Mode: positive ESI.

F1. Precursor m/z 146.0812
• pk 67.0420 4
• pk 82.0655 100 "C5H8N+ (loss of CH2O2 + H2O)"
• pk 83.0685 5
• pk 84.0451 15 "C4H6NO+ (loss of C2H6O2)"
• pk 100.0761 76 "C5H10NO+ (loss of CH2O2)"
• pk 101.0797 4
• pk 146.0811 9 "C6H12NO3+ precursor"
Annotation: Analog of threonine (CC(O)C(N)C(=O)O); mass difference +26.0157, +C2H2. That gives C6H11NO3 ([M+H]+). Reads as C2H2 more (two carbons and a double bond). The scaffold is a hypothesis. Retention 16 s.

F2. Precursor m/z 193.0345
• pk 68.9977 59 "C3HO2+"
• pk 70.0010 3
• pk 87.0078 19 "C3H3O3+"
• pk 111.0079 100 "C5H3O3+ (loss of CH6O4)"
• pk 112.0104 7
• pk 115.0024 3 "C4H3O4+ (loss of C2H6O3)"
• pk 129.0180 18 "C5H5O4+ (loss of CH2O2 + H2O)"
• pk 136.1118 2
• pk 139.0027 60
• pk 140.0057 6
Annotation: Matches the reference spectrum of Citric acid. Formula C6H8O7, ion [M+H]+, structure OC(=O)CC(O)(CC(=O)O)C(=O)O. Class: Carboxylic acids and derivatives. Retention 22 s.

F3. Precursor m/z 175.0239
• pk 68.9978 100 "C3HO2+"
• pk 70.0002 4
• pk 71.0020 2
• pk 82.0662 5
• pk 84.0443 3
• pk 87.0079 15 "C3H3O3+ (loss of C3H4O3)"
• pk 100.0758 5
• pk 111.0079 72 "C5H3O3+ (loss of CH2O2 + H2O)"
• pk 112.0103 4
• pk 115.0028 3
• pk 129.0172 3
• pk 139.0024 19
• pk 140.0061 2
Annotation: Composition C6H7O6+; not identified further. Likely class: Carboxylic acids and derivatives. Confidence 1.00. Retention 22 s.

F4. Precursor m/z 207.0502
• pk 68.9975 32 "C3HO2+"
• pk 94.0650 5
• pk 98.9745 4
• pk 101.0234 66 "C4H5O3+"
• pk 102.0284 5
• pk 105.0308 4
• pk 111.0072 100 "C5H3O3+ (loss of C2H8O4)"
• pk 125.0235 5 "C6H5O3+ (loss of CH6O4)"
• pk 129.0179 18 "C5H5O4+ (loss of C2H6O3)"
• pk 136.0613 4
• pk 139.0025 86
• pk 143.0331 15
• pk 146.0596 4
Annotation: Ion C7H11O7+, likely [M+H]+ of C7H10O7; structure open. Likely class: Carboxylic acids and derivatives. Confidence 0.98. Retention 45 s.
Possible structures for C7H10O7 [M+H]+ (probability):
2-hydroxy-2-(2-methoxy-2-oxoethyl)butanedioic acid, COC(=O)CC(O)(CC(=O)O)C(=O)O: 0.36
3-Hydroxy-3-(methoxycarbonyl)pentanedioic acid, COC(=O)C(O)(CC(=O)O)CC(=O)O: 0.06
something else: 0.58

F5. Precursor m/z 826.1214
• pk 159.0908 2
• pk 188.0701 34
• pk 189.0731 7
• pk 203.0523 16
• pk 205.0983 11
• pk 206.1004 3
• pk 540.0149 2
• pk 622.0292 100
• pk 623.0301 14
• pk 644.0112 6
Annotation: No annotation. Retention 109 s.

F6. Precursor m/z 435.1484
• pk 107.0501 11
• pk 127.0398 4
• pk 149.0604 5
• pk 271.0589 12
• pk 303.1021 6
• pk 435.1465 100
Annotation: Unknown. Retention 173 s.

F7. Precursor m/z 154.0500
• pk 76.0176 6
• pk 79.0532 3
• pk 94.0289 100 "C5H4NO+ (loss of C2H4O2)"
• pk 95.0316 11
• pk 107.0615 3
• pk 112.0389 72 "C5H6NO2+ (loss of C2H2O)"
• pk 113.0435 5
• pk 120.0687 2
• pk 122.0230 8 "C6H4NO2+ (loss of CH4O)"
• pk 135.0932 5
• pk 140.0342 3
Annotation: Ion C7H8NO3+, likely [M+H]+ of C7H7NO3; structure open. Confidence 0.99. Retention 182 s.

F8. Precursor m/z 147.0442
• pk 65.0397 17
• pk 75.0268 4
• pk 88.9928 3
• pk 91.0547 100 "C7H7+ (loss of C2O2)"
• pk 92.0579 11
• pk 106.0027 5
• pk 115.0549 20
• pk 117.0700 9
• pk 119.0488 33 "C8H7O+ (loss of CO)"
• pk 129.0431 5
• pk 147.0452 6 "C9H7O2+ precursor"
Annotation: Composition C9H7O2+; not identified further. Confidence 1.00. Retention 199 s.

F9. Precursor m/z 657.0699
• pk 147.0406 4
• pk 483.0648 3
• pk 487.0496 100
• pk 488.0525 18
• pk 489.0584 8
• pk 505.0573 5 "C20H18NaO14+"
• pk 657.0726 19 "C27H22NaO18+ precursor"
Annotation: Ion C27H22NaO18+, likely [M+Na]+ of C27H22O18; structure open. Likely class: Tannins. Confidence 0.98. Retention 202 s.
Possible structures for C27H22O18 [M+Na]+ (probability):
Corilagin, O=C(OC1OC2COC(=O)c3cc(O)c(O)c(O)c3-c3c(cc(O)c(O)c3O)C(=O)OC(C2O)C1O)c1cc(O)c(O)c(O)c1: 0.11
O=C(OC(C(=O)CO)C1OC(=O)c2cc(O)c(O)c(O)c2-c2c(cc(O)c(O)c2O)C(=O)OCC1O)c1cc(O)c(O)c(O)c1: 0.08
sanguiin h4, O=C(OC1OC(CO)C(O)C2OC(=O)c3cc(O)c(O)c(O)c3-c3c(cc(O)c(O)c3O)C(=O)OC12)c1cc(O)c(O)c(O)c1: 0.06
Strictinin, O=C(OC1OC2COC(=O)c3cc(O)c(O)c(O)c3-c3c(cc(O)c(O)c3O)C(=O)OC2C(O)C1O)c1cc(O)c(O)c(O)c1: 0.04
Phyllanemblinin B, O=C(OC1OC(CO)C2OC(=O)c3cc(O)c(O)c(O)c3-c3c(cc(O)c(O)c3O)C(=O)OC1C2O)c1cc(O)c(O)c(O)c1: 0.04
something else: 0.67

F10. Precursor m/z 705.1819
• pk 271.0606 20 "C15H11O5+"
• pk 283.0585 7
• pk 287.0536 8
• pk 313.0710 36 "C17H13O6+"
• pk 407.0779 62 "C22H15O8+"
• pk 408.0776 17
• pk 417.0955 6
• pk 419.0755 7 "C23H15O8+"
• pk 525.1216 23
• pk 526.1255 5
• pk 543.1283 100 "C30H23O10+"
• pk 544.1305 35
• pk 644.0126 7
• pk 705.1815 9 "C36H33O15+ precursor"
Annotation: Composition C36H33O15+; not identified further. Confidence 0.94. Retention 211 s.
Possible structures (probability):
OCC1OC(Oc2cc3c(O)cc(O)c(C4c5c(O)cc(O)cc5OC(c5ccc(O)cc5)C4O)c3[o+]c2-c2ccc(O)cc2)C(O)C(O)C1O as [M]+: 0.30
Diinsinin, O=C1CC(c2ccc(O)cc2)Oc2c1c(O)cc1c2C2CC(c3ccc(O)c(O)c3)(Oc3cc(OC4OC(CO)C(O)C(O)C4O)cc(O)c32)O1 as [M+H]+: 0.03
something else: 0.67

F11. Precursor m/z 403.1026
• pk 119.0494 15 "C8H7O+"
• pk 123.0446 52 "C7H7O2+"
• pk 139.0391 100 "C7H7O3+"
• pk 147.0446 68 "C9H7O2+"
• pk 151.0393 98 "C8H7O3+"
• pk 163.0402 28
• pk 165.0538 15 "C9H9O3+"
• pk 181.0500 19 "C9H9O4+"
• pk 205.0472 13
• pk 233.0432 16
• pk 251.0544 49 "C12H11O6+"
• pk 271.0614 18 "C15H11O5+"
• pk 279.0510 28 "C13H11O7+"
• pk 285.0767 17 "C16H13O5+"
Annotation: Ion C20H19O9+, likely [M+H]+ of C20H18O9; structure open. Confidence 0.94. Retention 212 s.
Possible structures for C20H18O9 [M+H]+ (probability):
O=C1COC(Cc2c(O)cc(O)c3c2OC(c2ccc(O)c(O)c2)C(O)C3)=C1O: 0.14
O=C1COC(Cc2c(O)cc3c(c2O)CC(O)C(c2ccc(O)c(O)c2)O3)=C1O: 0.10
something else: 0.76

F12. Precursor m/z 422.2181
• pk 107.0491 16 "C7H7O+"
• pk 119.0494 10 "C8H7O+"
• pk 137.0598 60 "C8H9O2+"
• pk 147.0440 26 "C9H7O2+"
• pk 151.0752 21 "C9H11O2+"
• pk 161.0600 49 "C10H9O2+"
• pk 161.0965 13 "C11H13O+"
• pk 162.0657 15
• pk 163.0756 100 "C10H11O2+"
• pk 164.0782 11
• pk 181.0860 17 "C10H13O3+"
• pk 189.0914 47 "C12H13O2+"
• pk 207.1018 29 "C12H15O3+"
• pk 311.1286 23 "C19H19O4+"
Annotation: Ion C22H32NO7+, likely [M+NH4]+ of C22H28O7; structure open. Confidence 0.98. Retention 224 s.

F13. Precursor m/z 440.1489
• pk 76.0214 5 "C2H6NS+"
• pk 105.0698 12 "C8H9+"
• pk 116.0176 4 "C4H6NOS+"
• pk 130.0507 6 "C5H8NO3+"
• pk 133.0649 100 "C9H9O+"
• pk 134.0681 12
• pk 142.0318 4 "C6H8NOS+"
• pk 144.0105 4
• pk 162.0222 25 "C5H8NO3S+"
• pk 179.0487 28
• pk 233.0583 15
• pk 245.0583 5 "C9H13N2O4S+"
• pk 308.0923 10
• pk 437.2357 10
Annotation: Ion C19H26N3O7S+, likely [M+H]+ of C19H25N3O7S; structure open. Likely class: Carboxylic acids and derivatives. Confidence 0.99. Retention 225 s.
Possible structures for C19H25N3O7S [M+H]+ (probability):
O=C(O)CNC(=O)C(CS)NC(=O)CCC(NCC=Cc1ccc(O)cc1)C(=O)O (in silico): 0.18
NC(CCC(=O)NC(CSC(CC=O)c1ccccc1)C(=O)NCC(=O)O)C(=O)O: 0.13
NC(CCC(=O)NC(CSCC=Cc1ccc(O)cc1)C(=O)NCC(=O)O)C(=O)O: 0.09
something else: 0.60

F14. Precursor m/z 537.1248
• pk 121.0287 100 "C7H5O2+"
• pk 122.0324 7
• pk 127.0386 9 "C6H7O3+"
• pk 159.0288 4
• pk 243.0666 4
• pk 271.0609 14 "C15H11O5+"
• pk 277.0345 5 "C13H9O7+"
• pk 287.0568 41
• pk 288.0551 8
• pk 289.0713 38 "C15H13O6+"
• pk 290.0743 8
• pk 293.0416 6
• pk 303.0143 11
• pk 392.9762 4
Annotation: Ion C24H25O14+, likely [M+H]+ of C24H24O14; structure open. Confidence 0.95. Retention 230 s.
Possible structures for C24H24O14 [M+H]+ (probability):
O=C(O)CC(=O)OCC1OC(OC2=C(c3ccc(O)c(O)c3)OC3C=C(O)C=C(O)C3=C2)C(O)C(O)C1O: 0.11
O=C(O)CC(=O)OCC1OC(Oc2cc(O)cc(O)c2C(=O)CC(=O)c2ccc(O)cc2)C(O)C(O)C1O (in silico): 0.05
something else: 0.84

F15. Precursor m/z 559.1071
• pk 271.0606 12 "C15H11O5+"
• pk 293.0424 100 "C15H10NaO5+"
• pk 294.0466 12
• pk 303.0158 11
• pk 311.0535 48 "C15H12NaO6+"
• pk 381.0613 34 "C20H13O8+"
• pk 455.0945 7 "C21H20NaO10+"
• pk 473.1070 9 "C21H22NaO11+ (loss of C3H2O3)"
• pk 497.1074 58 "C23H22NaO11+ (loss of CH2O3)"
• pk 498.1084 16
• pk 515.1146 21 "C23H24NaO12+ (loss of CO2)"
• pk 541.0959 10 "C24H22NaO13+ (loss of H2O)"
• pk 542.0969 6
• pk 559.1057 35 "C24H24NaO14+ precursor"
Annotation: Ion C24H24NaO14+, likely [M+Na]+ of C24H24O14; structure open. Confidence 0.94. Retention 230 s.
Possible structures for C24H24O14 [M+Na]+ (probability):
O=C(O)CC(=O)OCC1OC(OC2=C(c3ccc(O)c(O)c3)OC3=CC(O)C=C(O)C3=C2)C(O)C(O)C1O (in silico): 0.13
something else: 0.87

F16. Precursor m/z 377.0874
• pk 119.0516 3
• pk 123.0441 100 "C7H7O2+"
• pk 124.0477 7
• pk 131.0507 3
• pk 139.0391 73 "C7H7O3+"
• pk 140.0436 4
• pk 147.0440 31 "C9H7O2+"
• pk 148.0472 4
• pk 151.0388 6 "C8H7O3+"
• pk 163.0385 2
• pk 165.0546 16 "C9H9O3+"
• pk 185.0450 4 "C8H9O5+"
• pk 255.0684 2
• pk 273.0729 2
Annotation: Ion C18H17O9+, likely [M+H]+ of C18H16O9; structure open. Likely class: Flavonoids. Confidence 0.99. Retention 233 s.
Possible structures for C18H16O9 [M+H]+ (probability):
O=C(O)CC(=O)OC1Cc2c(O)cc(O)cc2OC1c1ccc(O)c(O)c1 (in silico): 0.18
something else: 0.82

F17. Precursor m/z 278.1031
• pk 98.9754 4
• pk 103.0541 54 "C8H7+"
• pk 104.0582 2
• pk 121.0649 7 "C8H9O+"
• pk 131.0492 100 "C9H7O+"
• pk 132.0538 11
• pk 158.9948 3
• pk 177.0089 2
• pk 201.0083 2
Annotation: Composition C14H16NO5+; not identified further. Confidence 0.99. Retention 234 s.

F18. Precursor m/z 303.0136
• pk 201.0189 12
• pk 229.0149 13
• pk 230.0169 3
• pk 231.0264 6
• pk 241.0146 5
• pk 247.0235 14 "C12H7O6+ (loss of C2O2)"
• pk 257.0081 32
• pk 258.0148 6
• pk 259.0232 6 "C13H7O6+ (loss of CO2)"
• pk 275.0191 34 "C13H7O7+ (loss of CO)"
• pk 276.0252 5
• pk 285.0035 28
• pk 286.0070 4
• pk 303.0132 100 "C14H7O8+ precursor"
Annotation: Neutral formula C14H6O8 ([M+H]+); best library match Ellagic acid, SMILES O=c1oc2c(O)c(O)cc3c(=O)oc4c(O)c(O)cc1c4c23. Class: Phenylpropanoids and polyketides / Tannins. Retention 236 s.

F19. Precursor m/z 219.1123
• pk 107.0609 9 "C6H7N2+"
• pk 121.0760 24 "C7H9N2+ (loss of C5H6O2)"
• pk 132.0818 12 "C9H10N+ (loss of C3H5NO2)"
• pk 145.0772 10 "C9H9N2+ (loss of C3H6O2)"
• pk 147.0934 10
• pk 157.0725 8
• pk 158.0837 19 "C10H10N2+•"
• pk 159.0911 28 "C10H11N2+ (loss of C2H4O2)"
• pk 171.0918 6 "C11H11N2+ (loss of CH4O2)"
• pk 173.1077 100 "C11H13N2+ (loss of CH2O2)"
• pk 174.0711 7
• pk 174.1133 11
• pk 201.1021 92 "C12H13N2O+ (loss of H2O)"
• pk 202.1048 11
Annotation: Ion C12H15N2O2+, likely [M+H]+ of C12H14N2O2; structure open. Confidence 0.99. Retention 241 s.
Possible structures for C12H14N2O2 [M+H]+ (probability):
[5-[(3,6-dimethylpyrazin-2-yl)methyl]furan-2-yl]methanol, Cc1cnc(C)c(Cc2ccc(CO)o2)n1: 0.06
[5-[(3,5-dimethylpyrazin-2-yl)methyl]furan-2-yl]methanol, Cc1cnc(Cc2ccc(CO)o2)c(C)n1: 0.05
something else: 0.89

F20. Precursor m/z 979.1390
• pk 199.0219 5 "C6H8NaO6+"
• pk 303.0510 6 "C15H11O7+"
• pk 325.0327 73 "C15H10NaO7+"
• pk 326.0351 14
• pk 501.0642 100 "C21H18NaO13+"
• pk 502.0681 24
• pk 503.0733 5
• pk 629.0468 3
Annotation: Composition C42H36NaO26+; not identified further. Likely class: Flavonoids. Confidence 0.98. Retention 245 s.

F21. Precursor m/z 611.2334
• pk 127.0388 17 "C6H7O3+"
• pk 133.0656 19 "C9H9O+"
• pk 137.0599 100 "C8H9O2+"
• pk 138.0637 18
• pk 145.0484 8
• pk 151.0768 10
• pk 159.0285 10 "C6H7O5+"
• pk 163.0760 73 "C10H11O2+"
• pk 177.0890 10
• pk 203.1079 9 "C13H15O2+"
• pk 231.0507 8 "C9H11O7+"
• pk 295.1331 22 "C19H19O3+"
• pk 327.1589 29 "C20H23O4+"
• pk 351.1577 9
Annotation: Ion C29H39O14+, likely [M+H]+ of C29H38O14; structure open. Likely class: Lignan glycosides. Confidence 0.93. Retention 249 s.
Possible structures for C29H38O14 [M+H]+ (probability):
COc1cc(CC(CO)C(COC2OC(COC(=O)CC(=O)O)C(O)C(O)C2O)Cc2ccc(O)c(OC)c2)ccc1O (in silico): 0.18
something else: 0.82

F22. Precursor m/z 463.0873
• pk 85.0319 3
• pk 97.0276 3
• pk 121.0269 6
• pk 123.0440 3
• pk 163.0399 12 "C9H7O3+"
• pk 199.0774 5
• pk 287.0554 100 "C15H11O6+"
• pk 288.0608 12
• pk 301.0684 8
• pk 303.0501 12 "C15H11O7+"
• pk 304.0491 5
• pk 343.1109 4
• pk 393.1897 6
Annotation: Composition C21H19O12+; not identified further. Likely class: Flavonoids. Confidence 0.99. Retention 258 s.
Possible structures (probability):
O=C(O)C1OC(Oc2cc3c(O)cc(O)cc3[o+]c2-c2ccc(O)c(O)c2)C(O)C(O)C1O as [M]+: 0.10
O=C(O)C1OC(Oc2cc(O)c3cc(O)c(-c4ccc(O)c(O)c4)[o+]c3c2)C(O)C(O)C1O as [M]+: 0.05
Luteolin 7-glucuronide, O=C(O)C1OC(Oc2cc(O)c3c(=O)cc(-c4ccc(O)c(O)c4)oc3c2)C(O)C(O)C1O as [M+H]+: 0.04
something else: 0.81

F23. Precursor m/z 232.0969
• pk 91.0545 100 "C7H7+"
• pk 92.0570 7
• pk 103.0540 3
• pk 118.0652 4
• pk 129.0703 3
• pk 131.0860 3
• pk 158.0962 67 "C11H12N+ (loss of C2H2O3)"
• pk 159.1005 9
• pk 186.0908 47 "C12H12NO+ (loss of CH2O2)"
• pk 187.0956 5
Annotation: Ion C13H14NO3+, likely [M+H]+ of C13H13NO3; structure open. Confidence 0.86. Retention 259 s.
Possible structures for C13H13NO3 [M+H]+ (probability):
O=C(O)C(Cc1ccccc1)N1CC=CC1=O (in silico): 0.09
O=C(O)C1CCC(=O)N1C=Cc1ccccc1 (in silico): 0.04
1-benzyl-3-oxa-8-azabicyclo[3.2.1]octane-2,4-dione, O=C1OC(=O)C2(Cc3ccccc3)CCC1N2: 0.04
something else: 0.83

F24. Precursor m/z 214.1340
• pk 91.0546 8 "C7H7+"
• pk 115.0537 5 "C9H7+ (loss of C4H9N3)"
• pk 143.0734 12 "C10H9N+•"
• pk 144.0809 7 "C10H10N+ (loss of C3H6N2)"
• pk 153.0690 8
• pk 155.0858 18 "C12H11+ (loss of CH5N3)"
• pk 157.0895 12 "C11H11N+•"
• pk 170.0956 6
• pk 172.0854 7
• pk 172.1124 9 "C12H14N+ (loss of CH2N2)"
• pk 180.0806 9
• pk 197.1073 79 "C13H13N2+ (loss of NH3)"
• pk 198.1101 12
• pk 214.1343 100 "C13H16N3+ precursor"
Annotation: Ion C13H16N3+, likely [M+H]+ of C13H15N3; structure open. Confidence 0.99. Retention 259 s.

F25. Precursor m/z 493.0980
• pk 85.0298 2
• pk 113.0233 5 "C5H5O3+"
• pk 141.0188 3 "C6H5O4+"
• pk 149.0246 2
• pk 215.0702 6
• pk 243.0647 10
• pk 285.0395 2 "C15H9O6+"
• pk 302.0413 6
• pk 303.0492 10 "C15H11O7+"
• pk 304.0551 2
• pk 317.0658 100 "C16H13O7+"
• pk 318.0691 23
• pk 319.0757 5
Annotation: C22H20O13, seen as [M+H]+. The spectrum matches 6-[5,7-dihydroxy-2-(4-hydroxy-3-methoxyphenyl)-4-oxochromen-3-yl]oxy-3,4,5-trihydroxyoxane-2-carboxylic acid, COc1cc(-c2oc3cc(O)cc(O)c3c(=O)c2OC2OC(C(=O)O)C(O)C(O)C2O)ccc1O (MSI level 2). Regioisomers cannot be ruled out by MS2. Compound class: Phenylpropanoids and polyketides > Flavonoids. Retention 260 s.

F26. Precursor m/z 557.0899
• pk 97.0281 11 "C5H5O2+"
• pk 227.0513 9
• pk 271.0399 20
• pk 272.0522 6
• pk 273.0477 7
• pk 287.0545 5 "C15H11O6+"
• pk 308.0299 31 "C15H9NaO6+•"
• pk 309.0363 58 "C15H10NaO6+"
• pk 310.0377 17
• pk 471.0926 27 "C23H19O11+ (loss of CH3NaO3)"
• pk 472.0895 5
• pk 513.0985 39
• pk 514.1049 13
• pk 557.0888 100 "C24H22NaO14+ precursor"
Annotation: Ion C24H22NaO14+, likely [M+Na]+ of C24H22O14; structure open. Likely class: Flavonoids. Confidence 0.96. Retention 264 s.
Possible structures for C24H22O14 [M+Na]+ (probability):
UNII-Y21Y84KXUM, O=C(O)CC(=O)OCC1OC(Oc2c(-c3ccc(O)cc3)oc3cc(O)cc(O)c3c2=O)C(O)C(O)C1O: 0.49
O=C(O)CC(=O)OC1C(O)C(CO)OC(Oc2c(-c3ccc(O)cc3)oc3cc(O)cc(O)c3c2=O)C1O: 0.13
O=C(O)CC(=O)OC1C(CO)OC(Oc2c(-c3ccc(O)cc3)oc3cc(O)cc(O)c3c2=O)C(O)C1O: 0.11
something else: 0.27

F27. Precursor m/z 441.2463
• pk 127.0364 2 "C4H8NaO3+"
• pk 201.0374 19 "C6H10NaO6+"
• pk 203.0523 38 "C6H12NaO6+"
• pk 213.1090 2
• pk 233.0782 10
• pk 234.0822 2
• pk 261.1831 13 "C15H26NaO2+"
• pk 262.1836 2
• pk 263.1992 24 "C15H28NaO2+"
• pk 264.1971 4
• pk 277.1528 2
• pk 279.1881 2
• pk 439.2375 2
• pk 441.2460 100 "C21H38NaO8+ precursor"
Annotation: Ion C21H38NaO8+, likely [M+Na]+ of C21H38O8; structure open. Confidence 0.96. Retention 269 s.

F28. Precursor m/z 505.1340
• pk 131.0498 8 "C9H7O+"
• pk 135.0027 3
• pk 153.0186 30 "C7H5O4+"
• pk 219.1375 6 "C14H19O2+"
• pk 223.1696 3
• pk 257.0808 100 "C15H13O4+"
• pk 258.0849 13
• pk 437.2066 3
• pk 457.3284 3
Annotation: Ion C24H25O12+, likely [M+H]+ of C24H24O12; structure open. Likely class: Flavonoids. Confidence 0.97. Retention 306 s.
Possible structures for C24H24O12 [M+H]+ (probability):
O=C(O)CC(=O)OCC1OC(Oc2cc(O)c3c(c2)OC(c2ccccc2)CC3=O)C(O)C(O)C1O (in silico): 0.21
something else: 0.79

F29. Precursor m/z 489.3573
• pk 119.0860 28 "C9H11+"
• pk 131.0867 22
• pk 133.1018 19 "C10H13+"
• pk 135.1174 30 "C10H15+"
• pk 145.1024 17
• pk 147.1172 100 "C11H15+"
• pk 148.1201 20
• pk 177.1646 25 "C13H21+"
• pk 187.1494 42 "C14H19+"
• pk 189.1662 33
• pk 201.1640 91 "C15H21+"
• pk 205.1596 81 "C14H21O+"
• pk 219.1744 27 "C15H23O+"
• pk 407.3309 23 "C29H43O+ (loss of CH6O4)"
Annotation: C30H48O5, seen as [M+H]+. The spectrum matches euscaphic acid, CC1CCC2(C(=O)O)CCC3(C)C(=CCC4C5(C)CC(O)C(O)C(C)(C)C5CCC43C)C2C1(C)O (MSI level 2). The spectrum does not separate it from arjunic acid (CC1(C)CCC2(C(=O)O)CCC3(C)C(=CCC4C5(C)CC(O)C(O)C(C)(C)C5CCC43C)C2C1O). Compound class: Lipids and lipid-like molecules > Prenol lipids. Retention 313 s.

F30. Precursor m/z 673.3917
• pk 185.0426 6 "C6H10NaO5+"
• pk 467.3463 1
• pk 511.3404 13 "C30H48NaO5+"
• pk 512.3445 3
• pk 513.3408 1
• pk 622.0328 1
• pk 673.3916 100 "C36H58NaO10+ precursor"
Annotation: Ion C36H58NaO10+, likely [M+Na]+ of C36H58O10; structure open. Likely class: Prenol lipids. Confidence 0.98. Retention 316 s.
Possible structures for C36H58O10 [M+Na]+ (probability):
Pedunculoside, CC1CCC2(C(=O)OC3OC(CO)C(O)C(O)C3O)CCC3(C)C(=CCC4C5(C)CCC(O)C(C)(CO)C5CCC43C)C2C1(C)O: 0.07
CC1C(CO)CCC2(C(=O)OC3OC(CO)C(O)C(O)C3O)CCC3(C)C(=CCC4C5(C)CC(O)C(O)C(C)(C)C5CCC43C)C12: 0.04
Rosamultin, CC1CCC2(C(=O)OC3OC(CO)C(O)C(O)C3O)CCC3(C)C(=CCC4C5(C)CC(O)C(O)C(C)(C)C5CCC43C)C2C1(C)O: 0.03
something else: 0.86

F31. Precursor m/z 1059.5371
• pk 83.0494 3
• pk 111.0439 41 "C6H7O2+"
• pk 129.0570 5
• pk 141.0177 8 "C6H5O4+"
• pk 145.0515 3
• pk 153.0550 22 "C8H9O3+"
• pk 163.0623 3
• pk 171.0660 33 "C8H11O4+"
• pk 213.0751 4
• pk 231.0871 100 "C10H15O6+"
• pk 232.0908 13
• pk 419.3329 5 "C30H43O+"
• pk 437.3435 6 "C30H45O2+"
• pk 455.3552 3
Annotation: Composition C52H83O22+; not identified further. Likely class: Prenol lipids. Confidence 0.99. Retention 327 s.

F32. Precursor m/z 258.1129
• pk 70.0288 6 "C3H4NO+"
• pk 129.0694 12 "C10H9+"
• pk 131.0035 7
• pk 153.0710 14 "C12H9+"
• pk 170.0955 7
• pk 172.0730 8
• pk 180.0822 7
• pk 181.0650 8 "C13H9O+ (loss of C2H7NO2)"
• pk 183.0670 8
• pk 196.0749 7
• pk 198.0912 100 "C13H12NO+ (loss of C2H4O2)"
• pk 216.1028 50 "C13H14NO2+ (loss of C2H2O)"
• pk 217.1063 7
• pk 226.0877 7
Annotation: Ion C15H16NO3+, likely [M+H]+ of C15H15NO3; structure open. Confidence 0.98. Retention 336 s.

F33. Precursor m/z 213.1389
• pk 91.0555 2
• pk 121.0766 18 "C7H9N2+ (loss of C7H8)"
• pk 122.0840 100 "C7H10N2+•"
• pk 123.0862 5
• pk 135.0918 3
• pk 213.1387 29 "C14H17N2+ precursor"
Annotation: Ion C14H17N2+, likely [M+H]+ of C14H16N2; structure open. Confidence 1.00. Retention 354 s.
Possible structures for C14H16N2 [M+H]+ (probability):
3,5-dimethyl-2-(2-phenylethyl)pyrazine, Cc1cnc(CCc2ccccc2)c(C)n1: 0.09
2,5-dimethyl-3-(2-phenylethyl)pyrazine, Cc1cnc(C)c(CCc2ccccc2)n1 (in silico): 0.03
something else: 0.88

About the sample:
Source given for the study: food metagenome
Acquired on: maXis
Preparation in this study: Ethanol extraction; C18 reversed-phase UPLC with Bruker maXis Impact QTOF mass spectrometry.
Sample metadata: method: C18 RP-UPLC, Bruker maXis Impact QTOF; extract: ethanol; material: food
Data set: ONR - Human Diet - QTOF
